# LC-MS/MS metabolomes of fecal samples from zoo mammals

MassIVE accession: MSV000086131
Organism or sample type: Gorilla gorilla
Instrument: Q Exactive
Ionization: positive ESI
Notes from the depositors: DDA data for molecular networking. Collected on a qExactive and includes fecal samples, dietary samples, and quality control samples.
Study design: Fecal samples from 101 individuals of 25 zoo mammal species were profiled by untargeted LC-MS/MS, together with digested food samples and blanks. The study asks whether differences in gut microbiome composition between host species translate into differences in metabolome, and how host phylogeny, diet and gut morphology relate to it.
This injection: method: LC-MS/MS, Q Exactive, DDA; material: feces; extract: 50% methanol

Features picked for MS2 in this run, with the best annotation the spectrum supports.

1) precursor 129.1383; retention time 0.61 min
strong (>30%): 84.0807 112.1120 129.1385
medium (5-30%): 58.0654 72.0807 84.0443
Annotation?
The ion is C7H17N2+.
Peak assignments: 58.0654 C3H8N+ (loss of C4H9N); 72.0807 C4H10N+ (loss of C3H7N); 84.0807 C5H10N+ (loss of C2H7N); 112.1120 C7H14N+ (loss of NH3); 129.1385 C7H17N2+ precursor

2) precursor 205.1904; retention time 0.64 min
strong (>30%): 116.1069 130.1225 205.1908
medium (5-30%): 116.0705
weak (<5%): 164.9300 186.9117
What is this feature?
Likely formula C10H24N2O2 ([M+H]+, ion C10H25N2O2+).
Peak assignments: 116.1069 C6H14NO+ (loss of C4H11NO); 130.1225 C7H16NO+ (loss of C3H9NO); 205.1908 C10H25N2O2+ precursor

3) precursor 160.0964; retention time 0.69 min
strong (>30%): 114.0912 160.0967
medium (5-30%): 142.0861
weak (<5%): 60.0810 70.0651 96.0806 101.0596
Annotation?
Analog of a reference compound (CCCCNC(CO)C(=O)O); mass difference -2.0157, -H2. So [M+H]+ of C7H13NO3. Reads as two fewer hydrogens (one more ring or double bond). The link is tentative.
Peak assignments: 70.0651 C4H8N+ (loss of C3H6O3); 96.0806 C6H10N+ (loss of CH2O2 + H2O); 114.0912 C6H12NO+ (loss of CH2O2); 142.0861 C7H12NO2+ (loss of H2O); 160.0967 C7H14NO3+ precursor

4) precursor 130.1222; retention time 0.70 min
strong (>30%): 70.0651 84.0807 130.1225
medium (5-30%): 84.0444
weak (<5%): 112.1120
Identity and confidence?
The ion is C7H16NO+. Possibly an in-source product of 2.
Peak assignments: 70.0651 C4H8N+ (loss of C3H8O); 84.0807 C5H10N+ (loss of C2H6O); 112.1120 C7H14N+ (loss of H2O); 130.1225 C7H16NO+ precursor

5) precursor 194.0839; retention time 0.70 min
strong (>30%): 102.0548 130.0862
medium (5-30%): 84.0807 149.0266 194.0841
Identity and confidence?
Likely formula C7H15NO3S ([M+H]+, ion C7H16NO3S+).
Structure candidates for C7H15NO3S [M+H]+, most likely first: CCNC(CCS(C)=O)C(=O)O (in silico) 19%; other 81%
Peak assignments: 84.0807 C5H10N+; 102.0548 C4H8NO2+ (loss of C3H8OS); 130.0862 C6H12NO2+ (loss of CH4OS); 149.0266 C5H9O3S+ (loss of C2H7N); 194.0841 C7H16NO3S+ precursor
